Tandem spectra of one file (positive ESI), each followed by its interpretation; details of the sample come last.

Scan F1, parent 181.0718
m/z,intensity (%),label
51.915,2,
57.081,1,
70.921,3,
84.891,2,
91.045,2,
91.056,2,
91.067,3,
91.072,3,
91.081,4,
91.096,2,
91.103,6,
91.109,4,
91.119,2,
124.050,100,C5H6N3O+ loss of C2H3NO
135.081,2,
142.060,18,C5H8N3O2+ loss of C2HN
143.024,4,
156.970,2,
163.060,2,
163.075,2,
173.056,2,
Result: Ion C7H9N4O2+, likely [M+H]+ of C7H8N4O2; structure open. It comes off at 3.8 min.
Candidates for C7H8N4O2 [M+H]+, with the chance of each: Theophylline, Cn1c(=O)c2[nH]cnc2n(C)c1=O (0.44); Paraxanthine, Cn1c(O)nc2ncn(C)c2c1=O (0.22); Cn1c2ncnc-2c(O)n(C)c1=O (0.07); something else (0.27)

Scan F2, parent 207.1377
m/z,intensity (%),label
76.917,5,
84.901,5,
91.105,6,
91.111,6,
119.085,10,C9H11+ loss of C4H8O2
121.101,5,C9H13+ loss of C4H6O2
123.080,11,C8H11O+ loss of C5H8O
137.096,6,C9H13O+ loss of C4H6O
143.027,10,
147.080,9,C10H11O+ loss of C3H8O
147.116,15,C11H15+ loss of C2H4O2
149.096,50,C10H13O+ loss of C3H6O
151.073,5,
151.147,11,C11H19+ loss of C2O2
161.095,7,C11H13O+ loss of C2H6O
161.132,38,C12H17+ loss of CH2O2
165.091,7,C10H13O2+ loss of C3H6
165.127,23,C11H17O+ loss of C2H2O
171.116,7,C13H15+ loss of 2 H2O
179.143,14,C12H19O+ loss of CO
189.091,10,
189.127,100,C13H17O+ loss of H2O
190.109,10,
190.125,11,
190.166,9,
190.186,6,
190.203,12,
190.244,8,
199.860,7,
Result: Ion formula C13H19O2+; adduct and structure open. It comes off at 5.0 min.
Candidates for C13H18O2 [M+H]+, with the chance of each: 4-Oxo-b-ionone, CC(=O)C=CC1=C(C)C(=O)CCC1(C)C (0.18); CC1=CCC2(O1)C(C)=CC(=O)CC2(C)C (0.06); 10-acetyl-9-methylspiro[4.5]dec-8-en-7-one, CC(=O)C1C(C)=CC(=O)CC12CCCC2 (0.04); something else (0.72)

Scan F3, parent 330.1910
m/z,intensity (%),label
85.069,1,
91.115,1,
91.123,1,
91.128,1,
95.085,2,
105.069,15,C8H9+
123.080,41,C8H11O+
133.064,8,C9H9O+
143.024,2,
144.101,3,
151.075,100,C9H11O2+
169.085,29,C9H13O3+
190.132,2,
190.150,2,
190.187,3,
190.219,2,
199.861,2,
215.029,1,
225.112,3,
231.868,1,
235.097,1,
253.106,95,C13H17O5+ loss of C3H11NO
262.801,3,
271.117,3,
279.989,1,
314.275,1,
315.170,1,
Result: Ion formula C16H28NO6+; adduct and structure open. Class: Fatty Acyls. It comes off at 4.9 min.

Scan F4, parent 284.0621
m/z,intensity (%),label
70.921,3,
76.917,2,
85.011,2,
91.038,3,
91.045,3,
91.062,6,
91.069,5,
91.081,4,
91.091,2,
91.099,3,
91.105,4,
91.117,3,
127.145,2,
130.049,6,C5H8NO3+
143.027,3,
156.972,3,
179.969,2,
188.067,2,
189.976,4,
189.993,2,
190.011,3,
190.025,3,
190.055,3,
190.064,3,
190.081,2,
190.094,2,
190.121,3,
190.142,2,
190.169,3,
190.194,2,
190.218,3,
196.046,7,C6H6N5O3+ loss of C3H4O3
238.056,71,C8H8N5O4+ loss of CH2O2
242.051,69,C7H8N5O5+ loss of C2H2O
262.810,4,
266.051,100,C9H8N5O5+ loss of H2O
Result: Best formula C9H9N5O6 as [M+H]+; not identified further. It comes off at 3.8 min.

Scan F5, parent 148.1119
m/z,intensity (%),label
66.055,4,
67.054,5,C5H7+ loss of C5H7N
69.066,4,
70.921,8,
76.923,8,
77.095,4,
82.065,9,C5H8N+ loss of C5H6
85.045,4,
91.054,12,C7H7+ loss of C3H7N
91.068,4,
91.072,6,
91.079,8,
91.095,8,
91.101,17,
91.114,17,
91.120,5,
94.065,91,C6H8N+ loss of C4H6
105.070,10,C8H9+ loss of C2H5N
106.065,17,C7H8N+ loss of C3H6
107.085,31,C8H11+ loss of C2H3N
118.064,5,C8H8N+ loss of C2H6
119.085,10,C9H11+ loss of CH3N
120.080,93,C8H10N+ loss of C2H4
131.085,100,C10H11+ loss of NH3
133.088,98,
143.038,9,
Result: Ion formula C10H14N+; adduct and structure open. It comes off at 3.2 min.

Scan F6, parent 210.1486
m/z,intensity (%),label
56.989,2,
61.931,2,
70.921,2,
76.921,2,
82.065,2,
94.065,11,C6H8N+
105.069,2,
131.084,2,
133.101,2,
143.035,5,
147.116,6,C11H15+ loss of CH5NO2
156.982,2,
164.143,13,C11H18N+ loss of CH2O2
174.127,5,C12H16N+ loss of 2 H2O
175.112,4,C12H15O+ loss of H2O + NH3
190.152,2,
190.181,4,
190.200,3,
190.217,3,
190.229,2,
191.770,4,
192.138,100,C12H18NO+ loss of H2O
199.857,3,
Result: Ion formula C12H20NO2+; adduct and structure open. It comes off at 4.8 min.

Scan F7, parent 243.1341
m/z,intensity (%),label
70.921,2,
76.918,1,
85.080,1,
85.103,1,
86.096,1,
91.111,2,
91.115,2,
97.065,1,
120.052,1,
129.065,10,C5H9N2O2+
130.049,19,C5H8NO3+
132.102,5,C6H14NO2+
143.028,3,
147.076,3,
190.109,1,
190.127,2,
190.167,2,
190.198,2,
190.212,3,
190.240,2,
190.895,1,
197.128,100,C10H17N2O2+ loss of CH2O2
199.857,2,
225.123,29,C11H17N2O3+ loss of H2O
226.107,36,C11H16NO4+ loss of NH3
Result: Ion C11H19N2O4+, likely [M+H]+ of C11H18N2O4; structure open. Class: Carboxylic acids and derivatives. It comes off at 4.9 min.

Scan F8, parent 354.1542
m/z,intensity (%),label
85.059,1,
85.083,1,
91.092,2,
91.097,2,
91.103,1,
91.110,1,
91.118,4,
91.122,3,
142.851,1,
143.038,3,
144.102,2,
151.039,100,C8H7O3+
156.984,2,
178.049,7,C9H8NO3+
190.061,1,
190.081,2,
190.098,3,
190.137,3,
190.179,3,
190.209,1,
190.235,2,
191.775,3,
193.051,2,
199.805,1,
199.858,2,
211.060,24,C10H11O5+
220.062,3,
253.071,2,
262.813,3,
279.985,1,
295.081,13,C14H15O7+ loss of C3H9N
307.689,3,
314.362,1,
336.163,4,
343.267,3,
348.946,2,
Result: Ion formula C17H24NO7+; adduct and structure open. It comes off at 4.4 min.

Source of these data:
Sample origin: Homo sapiens
MS platform: LTQ Orbitrap
Study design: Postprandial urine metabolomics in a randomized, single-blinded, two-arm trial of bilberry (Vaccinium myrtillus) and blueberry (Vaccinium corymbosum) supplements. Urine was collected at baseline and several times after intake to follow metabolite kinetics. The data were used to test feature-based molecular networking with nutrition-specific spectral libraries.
Method: positive ionization, DDA, LTQ Orbitrap
Treatment: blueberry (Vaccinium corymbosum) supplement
Material: urine
Time: 240 min
Project: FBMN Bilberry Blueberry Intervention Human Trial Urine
